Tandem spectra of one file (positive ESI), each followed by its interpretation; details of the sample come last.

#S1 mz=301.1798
++++ (>50%) | 301.180 [C19H25O3+ (precursor)]	149.096	135.080	153.091 [C9H13O2+]
+++ (15-50%) | 147.080 [C10H11O+]	95.050 [C6H7O+]	179.107 [C11H15O2+]	123.044 [C7H7O2+]	107.086 [C8H11+]	205.122 [C13H17O2+]
Call: The ion is C19H25O3+. RT = 583 s

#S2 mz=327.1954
++++ (>50%) | 197.132 [C15H17+]	327.195 [C21H27O3+ (precursor)]	161.096 [C11H13O+]	157.101 [C12H13+]	207.117 [C16H15+]	133.101	143.085 [C11H11+]	119.086 [C9H11+]	189.091 [C12H13O2+]	105.070 [C8H9+]
Call: The ion is C21H27O3+. RT = 583 s

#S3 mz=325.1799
++++ (>50%) | 325.179 [C21H25O3+ (precursor)]	223.112 [C16H15O+]	207.117 [C16H15+]	195.117 [C15H15+]	241.122 [C16H17O2+]	83.050 [C5H7O+]
+++ (15-50%) | 143.085 [C11H11+]	251.106 [C17H15O2+]	297.184 [C20H25O2+]	213.127 [C15H17O+]
Call: The ion is C21H25O3+. RT = 584 s

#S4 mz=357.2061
++++ (>50%) | 357.205 [C22H29O4+ (precursor)]	75.045 [C3H7O2+]
+++ (15-50%) | 325.180 [C21H25O3+]	247.169 [C16H23O2+]	153.055 [C8H9O3+]	83.050 [C5H7O+]	159.080 [C11H11O+]	135.080	149.096	283.169 [C19H23O2+]
Call: The ion is C22H29O4+. RT = 585 s

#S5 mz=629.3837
++++ (>50%) | 175.075 [C11H11O2+]	149.096	119.086 [C9H11+]	171.117 [C13H15+]	157.101 [C12H13+]	133.101	145.101	173.096 [C12H13O+]	189.127 [C13H17O+]	95.050 [C6H7O+]
Call: C40H53O6+; most likely C40H52O6 as [M+H]+. No structure assigned. RT = 585 s

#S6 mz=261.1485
++++ (>50%) | 261.148 [C16H21O3+ (precursor)]	137.096 [C9H13O+]	151.075 [C9H11O2+]	177.055 [C10H9O3+]
+++ (15-50%) | 123.081
++ (4-15%) | 109.101 [C8H13+]	191.070 [C11H11O3+]	177.090 [C11H13O2+]	217.124	205.086 [C12H13O3+]
Call: The ion is C16H21O3+. RT = 586 s

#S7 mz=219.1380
++++ (>50%) | 219.138 [C14H19O2+ (precursor)]	109.065 [C7H9O+]	135.044 [C8H7O2+]
+++ (15-50%) | 137.096 [C9H13O+]	149.060 [C9H9O2+]	135.080
++ (4-15%) | 173.132 [C13H17+]	163.075 [C10H11O2+]	201.127 [C14H17O+]	107.086 [C8H11+]
Call: The ion is C14H19O2+. RT = 586 s

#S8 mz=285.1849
++++ (>50%) | 149.096	285.185 [C19H25O2+ (precursor)]	131.086 [C10H11+]	95.050 [C6H7O+]
+++ (15-50%) | 133.101	123.081	201.127 [C14H17O+]	119.086 [C9H11+]	161.096 [C11H13O+]	183.117 [C14H15+]
Call: The ion is C19H25O2+. RT = 586 s

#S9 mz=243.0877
++++ (>50%) | 243.087 [C12H11N4O2+ (precursor)]
+++ (15-50%) | 172.087 [C10H10N3+]	216.077 [C11H10N3O2+]
++ (4-15%) | 200.082 [C11H10N3O+]
+ (<4%) | 198.066 [C11H8N3O+]	190.097
Call: C12H10N4O2, seen as [M+H]+. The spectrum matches lumichrome, Cc1cc2nc3[nH]c(=O)[nH]c(=O)c3nc2cc1C (MSI level 2). No standard was run, so an isomer is possible. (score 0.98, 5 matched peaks). RT = 586 s

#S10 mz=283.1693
++++ (>50%) | 283.169 [C19H23O2+ (precursor)]
+++ (15-50%) | 199.112 [C14H15O+]	171.117 [C13H15+]	213.127 [C15H17O+]	255.174 [C18H23O+]	195.117 [C15H15+]
++ (4-15%) | 157.101 [C12H13+]	181.101 [C14H13+]	227.107 [C15H15O2+]	265.159 [C19H21O+]
Call: The ion is C19H23O2+. RT = 587 s

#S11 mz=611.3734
++++ (>50%) | 149.096	133.101	119.086 [C9H11+]	171.117 [C13H15+]	145.101	157.101 [C12H13+]	153.091	611.378 [C40H51O5+ (precursor)]	95.050 [C6H7O+]	105.070 [C8H9+]
Call: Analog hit: Astaxanthin | CC(C=CC=C(C)C=CC1C(C)C(=O)C(=O)CC1(C)C)=CC=CC=C(C)C=CC=C(C)C=CC1C(C)C(=O)C(=O)CC1(C)C | [M+H]+ | delta +13.9793 | +O -H2. So [M+H]+ of C40H50O5. The link is tentative. RT = 588 s

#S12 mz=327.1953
++++ (>50%) | 225.127 [C16H17O+]	145.101	197.132 [C15H17+]	243.138 [C16H19O2+]	327.195 [C21H27O3+ (precursor)]	119.086 [C9H11+]
+++ (15-50%) | 185.096 [C13H13O+]	137.096 [C9H13O+]	309.184 [C21H25O2+]	161.096 [C11H13O+]
Call: The ion is C21H27O3+. RT = 588 s

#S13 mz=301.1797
++++ (>50%) | 301.180 [C19H25O3+ (precursor)]	153.091 [C9H13O2+]	149.096	135.080
+++ (15-50%) | 107.086 [C8H11+]	205.122 [C13H17O2+]	95.050 [C6H7O+]	179.107 [C11H15O2+]	123.044 [C7H7O2+]	147.080 [C10H11O+]
Call: The ion is C19H25O3+. RT = 589 s

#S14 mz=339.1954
++++ (>50%) | 207.117 [C16H15+]
+++ (15-50%) | 99.044 [C5H7O2+]	83.050 [C5H7O+]	289.158 [C21H21O+]	261.164 [C20H21+]	223.112 [C16H15O+]	321.185 [C22H25O2+]	225.127 [C16H17O+]	339.196 [C22H27O3+ (precursor)]	225.092 [C15H13O2+]
Call: The ion is C22H27O3+. RT = 589 s

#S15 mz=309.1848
++++ (>50%) | 309.185 [C21H25O2+ (precursor)]	225.127 [C16H17O+]
+++ (15-50%) | 95.050 [C6H7O+]	185.096 [C13H13O+]	197.132 [C15H17+]	207.117 [C16H15+]	145.101	157.101 [C12H13+]	171.117 [C13H15+]	253.122 [C17H17O2+]
Call: The ion is C21H25O2+. Possibly an in-source product of S12. RT = 589 s

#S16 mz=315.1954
++++ (>50%) | 315.195 [C20H27O3+ (precursor)]	199.112 [C14H15O+]	171.117 [C13H15+]	167.107 [C10H15O2+]
+++ (15-50%) | 149.096	283.169 [C19H23O2+]	131.086 [C10H11+]	157.101 [C12H13+]	121.101	161.096 [C11H13O+]
Call: The ion is C20H27O3+. RT = 590 s

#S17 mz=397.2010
++++ (>50%) | 379.190 [C24H27O4+]	177.055 [C10H9O3+]
+++ (15-50%) | 397.200 [C24H29O5+ (precursor)]	149.096	135.080	243.101 [C15H15O3+]	121.065 [C8H9O+]	337.180 [C22H25O3+]	240.114 [C16H16O2+•]	189.091 [C12H13O2+]
Call: The ion is C24H29O5+. RT = 590 s

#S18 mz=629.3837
++++ (>50%) | 149.096	119.086 [C9H11+]	133.101	95.050 [C6H7O+]	157.101 [C12H13+]	171.117 [C13H15+]	145.101	121.101	137.096 [C9H13O+]	189.127 [C13H17O+]
Call: C40H53O6+; most likely C40H52O6 as [M+H]+. No structure assigned. RT = 592 s

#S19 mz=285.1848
++++ (>50%) | 149.096	285.185 [C19H25O2+ (precursor)]	131.086 [C10H11+]
+++ (15-50%) | 95.050 [C6H7O+]	123.081	201.127 [C14H17O+]	161.096 [C11H13O+]	119.086 [C9H11+]	121.101	189.127 [C13H17O+]
Call: The ion is C19H25O2+. RT = 593 s

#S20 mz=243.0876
++++ (>50%) | 243.087 [C12H11N4O2+ (precursor)]
+++ (15-50%) | 172.087 [C10H10N3+]	216.077 [C11H10N3O2+]
++ (4-15%) | 200.082 [C11H10N3O+]
+ (<4%) | 198.066 [C11H8N3O+]	190.097
Call: Putatively lumichrome (C12H10N4O2, [M+H]+): Cc1cc2nc3[nH]c(=O)[nH]c(=O)c3nc2cc1C. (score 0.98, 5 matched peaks). RT = 593 s

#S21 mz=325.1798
++++ (>50%) | 213.127 [C15H17O+]	325.180 [C21H25O3+ (precursor)]
+++ (15-50%) | 223.112 [C16H15O+]	195.117 [C15H15+]	237.163 [C18H21+]	185.132 [C14H17+]	307.169 [C21H23O2+]	279.174 [C20H23O+]	197.096 [C14H13O+]	143.085 [C11H11+]
Call: The ion is C21H25O3+. RT = 593 s

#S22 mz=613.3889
++++ (>50%) | 133.101	95.050 [C6H7O+]	119.086 [C9H11+]	171.117 [C13H15+]	157.101 [C12H13+]	149.096	145.101	121.101
+++ (15-50%) | 173.132 [C13H17+]	153.091 [C9H13O2+]
Call: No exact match. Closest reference: Astaxanthin, CC(C=CC=C(C)C=CC1C(C)C(=O)C(=O)CC1(C)C)=CC=CC=C(C)C=CC=C(C)C=CC1C(C)C(=O)C(=O)CC1(C)C ([M+H]+ 597.3938), shifted by +15.9949 (+O). So [M+H]+ of C40H52O5. The scaffold is a hypothesis. RT = 594 s

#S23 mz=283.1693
++++ (>50%) | 283.169 [C19H23O2+ (precursor)]
+++ (15-50%) | 199.112 [C14H15O+]	171.117 [C13H15+]	201.127 [C14H17O+]	159.117 [C12H15+]	255.175 [C18H23O+]	195.117 [C15H15+]
++ (4-15%) | 213.127 [C15H17O+]	187.112 [C13H15O+]	157.101 [C12H13+]
Call: The ion is C19H23O2+. RT = 594 s

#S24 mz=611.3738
++++ (>50%) | 133.101	149.096	95.050 [C6H7O+]	611.375 [C40H51O5+ (precursor)]	171.117 [C13H15+]	119.086 [C9H11+]	157.101 [C12H13+]	107.086 [C8H11+]	145.101	121.101
Call: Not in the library, but it fragments like Astaxanthin (CC(C=CC=C(C)C=CC1C(C)C(=O)C(=O)CC1(C)C)=CC=CC=C(C)C=CC=C(C)C=CC1C(C)C(=O)C(=O)CC1(C)C) offset by +13.9793 = +O -H2. So [M+H]+ of C40H50O5. The scaffold is a hypothesis. RT = 594 s

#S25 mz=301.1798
++++ (>50%) | 301.180 [C19H25O3+ (precursor)]	149.096	153.091 [C9H13O2+]	147.080 [C10H11O+]
+++ (15-50%) | 135.081	95.050 [C6H7O+]	107.086 [C8H11+]	199.112 [C14H15O+]	121.065 [C8H9O+]	121.101
Call: The ion is C19H25O3+. RT = 595 s

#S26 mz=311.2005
++++ (>50%) | 311.200 [C21H27O2+ (precursor)]	209.133 [C16H17+]
+++ (15-50%) | 107.086 [C8H11+]	125.096 [C8H13O+]	119.086 [C9H11+]	195.117 [C15H15+]	157.101 [C12H13+]	81.070 [C6H9+]	143.086 [C11H11+]	95.050 [C6H7O+]
Call: The ion is C21H27O2+. RT = 595 s

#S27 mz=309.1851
++++ (>50%) | 309.184 [C21H25O2+ (precursor)]	225.127 [C16H17O+]	95.050 [C6H7O+]	197.132 [C15H17+]
+++ (15-50%) | 207.117 [C16H15+]	145.101	291.173	157.101 [C12H13+]	171.117 [C13H15+]	123.081
Call: The ion is C21H25O2+. RT = 596 s

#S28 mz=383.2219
++++ (>50%) | 93.070 [C7H9+]	227.143 [C16H19O+]	245.154 [C16H21O2+]	109.029 [C6H5O2+]
+++ (15-50%) | 95.050 [C6H7O+]	135.080	149.096	109.065 [C7H9O+]	157.101 [C12H13+]	383.221 [C24H31O4+ (precursor)]
Call: The ion is C24H31O4+. RT = 596 s

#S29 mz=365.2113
++++ (>50%) | 227.143 [C16H19O+]	200.120 [C14H16O+•]	95.050 [C6H7O+]	157.101 [C12H13+]	213.127 [C15H17O+]	365.211 [C24H29O3+ (precursor)]	199.112 [C14H15O+]
+++ (15-50%) | 211.112 [C15H15O+]	153.091 [C9H13O2+]	171.117 [C13H15+]
Call: The ion is C24H29O3+. RT = 597 s

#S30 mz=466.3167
++++ (>50%) | 385.237 [C24H33O4+]	417.263 [C25H37O5+]	151.075 [C9H11O2+]
+++ (15-50%) | 207.138 [C13H19O2+]	95.050 [C6H7O+]	163.112 [C11H15O+]	195.101 [C11H15O3+]	181.122 [C11H17O2+]	205.122 [C13H17O2+]	367.227 [C24H31O3+]
Call: The ion is C26H44NO6+. RT = 597 s

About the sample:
Source given for the study: Bacillariophyta
Instrument: Q Exactive
Preparation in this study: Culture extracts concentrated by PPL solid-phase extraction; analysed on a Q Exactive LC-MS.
This injection: extract: PPL solid-phase extraction
Dataset: Non-targeted metabolomics of diatom culture extracts
Keywords: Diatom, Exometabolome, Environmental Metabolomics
